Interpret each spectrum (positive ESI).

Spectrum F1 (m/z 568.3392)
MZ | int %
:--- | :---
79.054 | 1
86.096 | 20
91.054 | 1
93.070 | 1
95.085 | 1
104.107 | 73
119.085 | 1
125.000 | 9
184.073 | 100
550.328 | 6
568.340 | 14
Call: [M+H]+ of LPC 22:6, C30H50NO7P (rule-based lipid annotation). Retention time: 10.0 min.
Peak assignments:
  86.096: C5H12N+
  104.107: C5H14NO+
  125.000: C2H6O4P+
  184.073: C5H15NO4P+
  550.328: C30H49NO6P+ (loss of H2O)
  568.340: C30H51NO7P+ precursor

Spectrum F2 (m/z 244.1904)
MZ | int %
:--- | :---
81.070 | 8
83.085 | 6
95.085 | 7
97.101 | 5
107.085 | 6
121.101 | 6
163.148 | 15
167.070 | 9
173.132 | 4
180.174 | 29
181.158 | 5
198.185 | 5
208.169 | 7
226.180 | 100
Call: Neutral formula C13H25NO3 ([M+H]+); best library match N-Undecanoylglycine, SMILES CCCCCCCCCCC(=O)NCC(=O)O. Chain, branch and double-bond positions are not determined. Compound class: Organic acids and derivatives / Carboxylic acids and derivatives. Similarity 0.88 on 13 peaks. Retention time: 7.3 min.
Peak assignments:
  81.070: C6H9+
  83.085: C6H11+
  95.085: C7H11+
  97.101: C7H13+
  107.085: C8H11+
  121.101: C9H13+
  163.148: C12H19+ (loss of CH7NO3)
  173.132: C13H17+ (loss of H9NO3)
  180.174: C12H22N+ (loss of CH2O2 + H2O)
  181.158: C12H21O+ (loss of CH5NO2)
  198.185: C12H24NO+ (loss of CH2O2)
  226.180: C13H24NO2+ (loss of H2O)

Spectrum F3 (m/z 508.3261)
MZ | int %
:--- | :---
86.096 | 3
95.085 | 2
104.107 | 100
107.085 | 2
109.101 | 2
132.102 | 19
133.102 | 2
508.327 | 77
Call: Not annotated. Retention time: 9.6 min.

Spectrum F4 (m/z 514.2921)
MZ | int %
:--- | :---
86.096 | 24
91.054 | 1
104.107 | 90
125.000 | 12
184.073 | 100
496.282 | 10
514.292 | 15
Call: Level 3: LPC 18:5 | C26H44NO7P | [M+H]+. Retention time: 9.4 min.
Peak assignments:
  86.096: C5H12N+
  104.107: C5H14NO+
  125.000: C2H6O4P+
  184.073: C5H15NO4P+
  496.282: C26H43NO6P+ (loss of H2O)
  514.292: C26H45NO7P+ precursor

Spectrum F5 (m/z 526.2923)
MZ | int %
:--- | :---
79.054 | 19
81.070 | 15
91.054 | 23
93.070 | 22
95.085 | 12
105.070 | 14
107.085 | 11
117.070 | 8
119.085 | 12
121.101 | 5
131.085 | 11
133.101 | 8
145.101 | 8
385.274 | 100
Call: LPE 22:6, C27H44NO7P, [M+H]+; lysophosphatidylethanolamine by its class-specific fragments. Retention time: 9.9 min.
Peak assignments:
  79.054: C6H7+
  81.070: C6H9+
  91.054: C7H7+
  93.070: C7H9+
  95.085: C7H11+
  105.070: C8H9+
  107.085: C8H11+
  117.070: C9H9+
  119.085: C9H11+
  121.101: C9H13+
  131.085: C10H11+
  385.274: C25H37O3+

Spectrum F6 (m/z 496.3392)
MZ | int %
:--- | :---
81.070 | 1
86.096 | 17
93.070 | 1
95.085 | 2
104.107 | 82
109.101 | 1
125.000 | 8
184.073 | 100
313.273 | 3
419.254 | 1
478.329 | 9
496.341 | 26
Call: Fragments are those of a lysophosphatidylcholine. Mass fits LPC 16:0, C24H50NO7P, as [M+H]+. Retention time: 10.2 min.
Peak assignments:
  86.096: C5H12N+
  104.107: C5H14NO+
  125.000: C2H6O4P+
  184.073: C5H15NO4P+
  478.329: C24H49NO6P+ (loss of H2O)
  496.341: C24H51NO7P+ precursor

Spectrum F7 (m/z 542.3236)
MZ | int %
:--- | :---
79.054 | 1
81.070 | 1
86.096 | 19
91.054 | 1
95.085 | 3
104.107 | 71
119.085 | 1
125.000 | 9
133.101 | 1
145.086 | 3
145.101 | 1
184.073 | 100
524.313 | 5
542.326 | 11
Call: lysophosphatidylcholine; LPC 20:5; C28H48NO7P; [M+H]+. Retention time: 9.8 min.
Peak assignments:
  86.096: C5H12N+
  104.107: C5H14NO+
  125.000: C2H6O4P+
  184.073: C5H15NO4P+
  524.313: C28H47NO6P+ (loss of H2O)
  542.326: C28H49NO7P+ precursor

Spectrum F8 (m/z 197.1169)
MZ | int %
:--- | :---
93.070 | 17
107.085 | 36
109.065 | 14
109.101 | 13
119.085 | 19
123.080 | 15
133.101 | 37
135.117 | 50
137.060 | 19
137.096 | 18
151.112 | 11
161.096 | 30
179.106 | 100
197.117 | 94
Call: Neutral formula C11H16O3 ([M+H]+); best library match Loliolide, SMILES CC1(C)CC(O)CC2(C)OC(=O)C=C12. Compound class: Organoheterocyclic compounds / Benzofurans. Retention time: 4.8 min.
Peak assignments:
  93.070: C7H9+
  107.085: C8H11+ (loss of C3H6O3)
  109.065: C7H9O+ (loss of C4H8O2)
  109.101: C8H13+ (loss of C3H4O3)
  119.085: C9H11+ (loss of C2H6O3)
  123.080: C8H11O+ (loss of C3H6O2)
  135.117: C10H15+ (loss of CH2O3)
  137.060: C8H9O2+ (loss of C3H8O)
  137.096: C9H13O+ (loss of C2H4O2)
  151.112: C10H15O+ (loss of CH2O2)
  161.096: C11H13O+ (loss of 2 H2O)
  179.106: C11H15O2+ (loss of H2O)
  197.117: C11H17O3+ precursor

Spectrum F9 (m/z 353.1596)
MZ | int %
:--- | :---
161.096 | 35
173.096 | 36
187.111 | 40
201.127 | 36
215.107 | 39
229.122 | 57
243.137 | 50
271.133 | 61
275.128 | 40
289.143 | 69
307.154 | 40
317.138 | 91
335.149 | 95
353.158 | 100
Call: Unknown. Retention time: 5.6 min.

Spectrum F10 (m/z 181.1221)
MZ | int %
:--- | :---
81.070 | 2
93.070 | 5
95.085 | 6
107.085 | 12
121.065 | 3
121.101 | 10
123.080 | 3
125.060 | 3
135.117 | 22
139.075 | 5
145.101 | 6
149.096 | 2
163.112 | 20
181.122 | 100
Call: [M+H]+ of Dihydroactinidiolide (C11H16O2); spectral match. CC1(C)CCCC2(C)OC(=O)C=C12 Regioisomers cannot be ruled out by MS2. Class: Benzofurans. Retention time: 7.8 min.
Peak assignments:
  81.070: C6H9+
  93.070: C7H9+ (loss of C4H8O2)
  95.085: C7H11+ (loss of C4H6O2)
  107.085: C8H11+ (loss of C3H6O2)
  121.065: C8H9O+ (loss of C3H8O)
  121.101: C9H13+ (loss of C2H4O2)
  123.080: C8H11O+ (loss of C3H6O)
  125.060: C7H9O2+ (loss of C4H8)
  135.117: C10H15+ (loss of CH2O2)
  139.075: C8H11O2+ (loss of C3H6)
  163.112: C11H15O+ (loss of H2O)
  181.122: C11H17O2+ precursor

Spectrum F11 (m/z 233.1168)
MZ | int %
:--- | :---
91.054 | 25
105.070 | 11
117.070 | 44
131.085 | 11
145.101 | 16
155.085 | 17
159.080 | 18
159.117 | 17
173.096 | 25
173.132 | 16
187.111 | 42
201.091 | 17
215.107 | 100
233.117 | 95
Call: C14H16O3, [M+H]+: Dihydrokavain or an isomer (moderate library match). O1C(=O)C=C(OC)CC1CCc1ccccc1. (Phenylpropanoids and polyketides > Kavalactones). Retention time: 8.6 min.
Peak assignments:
  91.054: C7H7+
  105.070: C8H9+
  117.070: C9H9+
  131.085: C10H11+
  155.085: C12H11+ (loss of C2H6O3)
  159.080: C11H11O+ (loss of C3H6O2)
  159.117: C12H15+ (loss of C2H2O3)
  173.096: C12H13O+ (loss of C2H4O2)
  187.111: C13H15O+ (loss of CH2O2)
  201.091: C13H13O2+ (loss of CH4O)
  215.107: C14H15O2+ (loss of H2O)
  233.117: C14H17O3+ precursor

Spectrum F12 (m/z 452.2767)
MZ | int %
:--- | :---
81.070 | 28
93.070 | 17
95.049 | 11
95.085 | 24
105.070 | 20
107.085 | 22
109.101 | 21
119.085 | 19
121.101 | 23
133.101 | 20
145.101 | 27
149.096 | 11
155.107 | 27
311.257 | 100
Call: lysophosphatidylethanolamine; LPE 16:1; C21H42NO7P; [M+H]+. Retention time: 9.8 min.
Peak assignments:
  81.070: C6H9+
  93.070: C7H9+
  95.049: C6H7O+
  95.085: C7H11+
  105.070: C8H9+
  107.085: C8H11+
  109.101: C8H13+
  119.085: C9H11+
  121.101: C9H13+
  149.096: C10H13O+
  155.107: C9H15O2+
  311.257: C19H35O3+

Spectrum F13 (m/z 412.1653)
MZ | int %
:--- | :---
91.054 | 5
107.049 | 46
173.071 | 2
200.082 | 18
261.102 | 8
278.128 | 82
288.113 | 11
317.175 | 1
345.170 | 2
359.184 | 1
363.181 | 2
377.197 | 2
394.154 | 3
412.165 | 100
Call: C25H21N3O3, seen as [M+H]+. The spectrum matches Coelenteramide, c1(CC(=O)Nc2ncc(-c3ccc(O)cc3)nc2Cc2ccccc2)ccc(O)cc1 (MSI level 2). Class: Benzene and substituted derivatives. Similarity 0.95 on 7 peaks. Retention time: 7.9 min.
Peak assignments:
  91.054: C7H7+ benzyl/tropylium
  107.049: C7H7O+ hydroxybenzyl
  200.082: C11H10N3O+
  261.102: C17H13N2O+ (piece *c1ncc(-c2ccc(O)cc2)nc1Cc1ccccc1)
  278.128: C17H16N3O+ (piece *Nc1ncc(-c2ccc(O)cc2)nc1Cc1ccccc1)
  288.113: C18H14N3O+
  394.154: C25H20N3O2+ (loss of H2O)
  412.165: C25H22N3O3+ precursor

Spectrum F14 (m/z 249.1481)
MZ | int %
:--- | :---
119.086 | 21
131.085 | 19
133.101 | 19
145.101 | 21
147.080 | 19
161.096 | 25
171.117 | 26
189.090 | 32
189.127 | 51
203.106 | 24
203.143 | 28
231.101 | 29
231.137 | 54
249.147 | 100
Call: Level 3: C15H20O3 | [M+H]+ | parthenolide or isomer | C=C1C(=O)OC2C1CCC(C)=CCCC1(C)OC21 Ambiguous: Damsin (C=C1C(=O)OC2C1CCC(C)C1CCC(=O)C12C) fits too. Compound class: Prenol lipids. Retention time: 7.4 min.
Peak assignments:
  119.086: C9H11+
  131.085: C10H11+
  147.080: C10H11O+
  161.096: C11H13O+ (loss of C4H8O2)
  171.117: C13H15+ (loss of C2H6O3)
  189.090: C12H13O2+ (loss of C3H8O)
  189.127: C13H17O+ (loss of C2H4O2)
  203.106: C13H15O2+ (loss of C2H6O)
  203.143: C14H19O+ (loss of CH2O2)
  231.137: C15H19O2+ (loss of H2O)
  249.147: C15H21O3+ precursor

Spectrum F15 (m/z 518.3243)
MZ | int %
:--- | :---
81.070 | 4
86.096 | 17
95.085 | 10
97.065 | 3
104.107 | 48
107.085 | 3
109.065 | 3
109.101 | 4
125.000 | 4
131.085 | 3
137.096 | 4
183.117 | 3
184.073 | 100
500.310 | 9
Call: lysophosphatidylcholine; LPC 18:3; C26H48NO7P; [M+H]+. Double-bond position and branching are not determined. Retention time: 9.7 min.
Peak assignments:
  86.096: C5H12N+
  95.085: C7H11+
  104.107: C5H14NO+
  109.101: C8H13+
  125.000: C2H6O4P+
  184.073: C5H15NO4P+

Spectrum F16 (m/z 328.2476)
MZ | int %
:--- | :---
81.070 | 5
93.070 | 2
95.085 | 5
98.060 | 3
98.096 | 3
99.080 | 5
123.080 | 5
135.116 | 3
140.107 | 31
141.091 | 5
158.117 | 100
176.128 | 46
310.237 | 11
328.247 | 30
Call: Level 3: C18H33NO4 | [M+H]+ | CC(C)CC1NC(=O)CCCCCCCC(C)OC(=O)CC1O or isomer. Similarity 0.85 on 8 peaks. Retention time: 8.8 min.
Peak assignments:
  123.080: C8H11O+
  135.116: C10H15+
  140.107: C8H14NO+
  158.117: C8H16NO2+
  176.128: C8H18NO3+
  310.237: C18H32NO3+ (loss of H2O)
  328.247: C18H34NO4+ precursor

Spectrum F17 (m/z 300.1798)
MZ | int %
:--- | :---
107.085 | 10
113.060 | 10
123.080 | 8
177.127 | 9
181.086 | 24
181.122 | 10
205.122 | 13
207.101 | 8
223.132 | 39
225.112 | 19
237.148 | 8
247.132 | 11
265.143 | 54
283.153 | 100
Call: Unknown. Retention time: 6.8 min.

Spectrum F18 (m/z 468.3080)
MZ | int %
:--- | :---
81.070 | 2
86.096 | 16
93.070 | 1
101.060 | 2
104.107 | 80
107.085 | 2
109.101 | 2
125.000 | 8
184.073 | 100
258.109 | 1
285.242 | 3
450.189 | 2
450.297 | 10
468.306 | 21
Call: LPC 14:0, C22H46NO7P, [M+H]+; lysophosphatidylcholine by its class-specific fragments. Retention time: 9.7 min.
Peak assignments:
  86.096: C5H12N+
  104.107: C5H14NO+
  125.000: C2H6O4P+
  184.073: C5H15NO4P+
  450.297: C22H45NO6P+ (loss of H2O)
  468.306: C22H47NO7P+ precursor

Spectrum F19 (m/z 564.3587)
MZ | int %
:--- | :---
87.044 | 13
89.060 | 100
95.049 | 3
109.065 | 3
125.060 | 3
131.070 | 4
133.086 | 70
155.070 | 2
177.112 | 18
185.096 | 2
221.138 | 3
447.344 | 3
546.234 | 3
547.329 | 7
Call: Tentative: dodecaethylene glycol (C24H50O13, [M+NH4]+), OCCOCCOCCOCCOCCOCCOCCOCCOCCOCCOCCOCCO, or a close isomer. (Organic oxygen compounds > Organooxygen compounds). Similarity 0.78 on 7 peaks. Retention time: 4.4 min.
Peak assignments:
  87.044: C4H7O2+
  89.060: C4H9O2+
  131.070: C6H11O3+
  177.112: C8H17O4+
  221.138: C10H21O5+

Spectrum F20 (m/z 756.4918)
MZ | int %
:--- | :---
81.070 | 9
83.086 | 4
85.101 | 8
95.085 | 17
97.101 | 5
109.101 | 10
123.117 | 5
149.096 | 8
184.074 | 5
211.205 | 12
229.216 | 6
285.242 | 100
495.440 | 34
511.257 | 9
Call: Lipid: SQDG 14:0_14:0 (C37H70O12S, [M+NH4]+). Retention time: 10.3 min.
Peak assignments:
  81.070: C6H9+
  83.086: C6H11+
  85.101: C6H13+
  95.085: C7H11+
  97.101: C7H13+
  109.101: C8H13+
  123.117: C9H15+
  149.096: C10H13O+
  211.205: C14H27O+
  229.216: C14H29O2+
  285.242: C17H33O3+
  495.440: C31H59O4+
  511.257: C23H43O10S+
